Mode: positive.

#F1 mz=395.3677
395.368 / 615 [precursor]
241.196 / 277 [C18H25+ (loss of C11H22)]
199.149 / 397 [C15H19+ (loss of C14H28)]
173.132 / 254 [C13H17+]
171.117 / 226 [C13H15+]
160.122 / 472
159.116 / 756 [C12H15+]
157.103 / 600
156.102 / 228
147.117 / 485 [C11H15+]
146.101 / 280
145.101 / 1000 [C11H13+]
144.095 / 282
143.085 / 344 [C11H11+]
142.080 / 305
141.068 / 246
133.101 / 310 [C10H13+]
131.086 / 569 [C10H11+]
130.077 / 231
129.073 / 485
121.100 / 315 [C9H13+]
117.070 / 600 [C9H9+]
115.054 / 328 [C9H7+]
109.102 / 244
107.084 / 428
105.069 / 797 [C8H9+]
95.084 / 233
91.056 / 231
-> The ion is C29H47+. Class: Steroids and steroid derivatives. (p = 0.91). RT = 6.6 min

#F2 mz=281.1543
239.106 / 137 [C16H15O2+ (loss of C3H6)]
225.091 / 243 [C15H13O2+ (loss of C4H8)]
213.091 / 135 [C14H13O2+ (loss of C5H8)]
212.080 / 147
211.076 / 1000 [C14H11O2+ (loss of C5H10)]
210.069 / 148
200.077 / 153
199.076 / 352 [C13H11O2+ (loss of C6H10)]
197.060 / 165 [C13H9O2+ (loss of C6H12)]
193.064 / 132 [C14H9O+ (loss of C5H12O)]
187.112 / 127 [C13H15O+ (loss of C6H6O)]
183.082 / 211
181.064 / 159 [C13H9O+ (loss of C6H12O)]
178.076 / 122
165.070 / 335 [C13H9+ (loss of C6H12O2)]
157.068 / 128
155.084 / 198
152.064 / 119
131.052 / 176
129.070 / 245 [C10H9+ (loss of C9H12O2)]
128.062 / 175 [C10H8+•]
123.045 / 207
117.071 / 159
115.054 / 379 [C9H7+ (loss of C10H14O2)]
107.050 / 482
105.068 / 197
105.033 / 176 [C7H5O+ (loss of C12H16O)]
103.055 / 130 [C8H7+ (loss of C11H14O2)]
-> The ion is C19H21O2+. (p = 0.96). RT = 5.6 min.
Candidates, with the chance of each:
- 0.30 Oc1ccc2cc1Oc1ccc(cc1)CCCC=CCC2 as [M+H]+
- 0.05 Acerogenin B, Oc1ccc2cc1Oc1ccc(cc1)CCCCC(O)CC2 as [M+H-H2O]+
- 0.65 not listed

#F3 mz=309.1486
236.075 / 434
235.075 / 746 [C16H11O2+ (loss of C4H10O)]
207.080 / 822 [C15H11O+ (loss of C5H10O2)]
206.070 / 347
205.061 / 358
203.084 / 380 [C16H11+ (loss of C4H10O3)]
185.059 / 323 [C12H9O2+ (loss of C8H12O)]
179.087 / 445 [C14H11+ (loss of C6H10O3)]
178.077 / 1000 [C14H10+•]
169.067 / 331
165.068 / 577
157.066 / 388 [C11H9O+ (loss of C9H12O2)]
153.068 / 492
152.062 / 478 [C12H8+•]
147.044 / 902 [C9H7O2+ (loss of C11H14O)]
146.035 / 399
141.072 / 538
137.061 / 530
131.050 / 962 [C9H7O+ (loss of C11H14O2)]
130.044 / 314
128.062 / 552 [C10H8+•]
119.049 / 801 [C8H7O+ (loss of C12H14O2)]
118.040 / 306
117.072 / 361
115.054 / 615 [C9H7+ (loss of C11H14O3)]
107.045 / 429
103.052 / 328
102.049 / 724
-> The ion is C20H21O3+. (p = 0.94). RT = 4.8 min

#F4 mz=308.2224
308.222 / 957 [precursor]
291.218 / 211 [C18H29NO2+•]
290.211 / 1000 [C18H28NO2+ (loss of H2O)]
272.202 / 68 [C18H26NO+ (loss of 2 H2O)]
262.214 / 364
206.154 / 124 [C13H20NO+ (loss of C5H10O2)]
192.138 / 405 [C12H18NO+ (loss of C6H12O2)]
190.121 / 130 [C12H16NO+ (loss of C6H14O2)]
180.132 / 61
179.131 / 313 [C11H17NO+•]
178.123 / 70 [C11H16NO+ (loss of C7H14O2)]
165.052 / 67
163.096 / 99
157.100 / 86
150.089 / 87
149.087 / 87
148.077 / 84
137.080 / 177
136.076 / 719 [C8H10NO+ (loss of C10H20O2)]
135.066 / 106
123.066 / 305
122.060 / 835 [C7H8NO+ (loss of C11H22O2)]
121.049 / 64
115.052 / 99
108.082 / 77 [C7H10N+]
105.073 / 76
96.045 / 63 [C5H6NO+]
94.065 / 158 [C6H8N+]
-> C18H30NO3+; most likely C18H29NO3 as [M+H]+. No structure assigned. (p = 0.98). RT = 3.9 min

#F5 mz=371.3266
270.267 / 39
269.266 / 255
268.263 / 1000 [C17H34NO+ (loss of C4H9NO2)]
211.205 / 45 [C14H27O+ (loss of C7H16N2O2)]
123.040 / 24
109.100 / 52 [C8H13+]
95.085 / 39
-> The ion is C21H43N2O3+. (p = 1.00). RT = 5.1 min

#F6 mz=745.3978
743.480 / 66
742.513 / 36
617.341 / 24
579.362 / 32
545.332 / 30
437.260 / 33
417.228 / 38
401.309 / 24
386.200 / 55
385.199 / 260
384.195 / 1000
383.280 / 34
361.970 / 25
355.098 / 29
312.251 / 26
294.164 / 24
273.066 / 40
272.070 / 155 [C18H10NO2+]
247.236 / 24
233.132 / 34
221.051 / 24
209.118 / 27
184.076 / 34
159.117 / 24
152.120 / 26
143.092 / 25
142.969 / 24
97.065 / 24
-> The ion is C48H54N2NaO4+. Class: Benzene and substituted derivatives. (p = 0.92). RT = 6.9 min

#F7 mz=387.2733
206.133 / 128
205.132 / 1000 [C10H18N2NaO+ (loss of C10H18N2O)]
179.122 / 47
178.120 / 264 [C9H17NNaO+]
137.060 / 20
-> The ion is C20H36N4NaO2+. (p = 0.98). RT = 3.6 min

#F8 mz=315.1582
302.059 / 66
261.093 / 91
259.119 / 52
253.120 / 91
249.096 / 76
241.103 / 83
221.095 / 70 [C16H13O+ (loss of C3H10O3)]
219.082 / 78
215.084 / 63 [C17H11+ (loss of C2H12O4)]
211.076 / 202 [C14H11O2+ (loss of C5H12O2)]
183.080 / 60 [C13H11O+ (loss of C6H12O3)]
182.069 / 73
153.069 / 90 [C12H9+ (loss of C7H14O4)]
152.059 / 60
138.126 / 53
133.065 / 162 [C9H9O+ (loss of C10H14O3)]
129.066 / 75
121.066 / 62
119.049 / 66 [C8H7O+ (loss of C11H16O3)]
116.067 / 66
115.054 / 78 [C9H7+]
108.053 / 74
107.049 / 1000 [C7H7O+]
106.933 / 57
105.068 / 290
103.054 / 72 [C8H7+]
57.890 / 53
45.982 / 54
-> C19H23O4+; most likely C19H22O4 as [M+H]+. No structure assigned. (p = 0.92). RT = 3.9 min.
Candidates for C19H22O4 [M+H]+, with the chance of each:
- 0.43 Platyphyllonol, O=C(CCc1ccc(O)cc1)CC(O)CCc1ccc(O)cc1
- 0.08 Oc1ccc2cc1Oc1ccc(cc1)CCC(O)CC(O)CC2
- 0.04 2-(4-hydroxyphenyl)-6-[2-(4-hydroxyphenyl)ethyl]oxan-4-ol, Oc1ccc(CCC2CC(O)CC(c3ccc(O)cc3)O2)cc1
- 0.45 not listed

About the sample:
Study organism: Homo sapiens
Instrument: maXis
Preparation in this study: Swabs of laptop surface extracted and analysed by LC-MS/MS on a Bruker maXis instrument.
Study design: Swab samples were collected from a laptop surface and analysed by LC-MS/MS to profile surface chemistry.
Setting: laptop surface
Material: laptop surface swab
Title: laptop v3
Tags: Laptop
Accession: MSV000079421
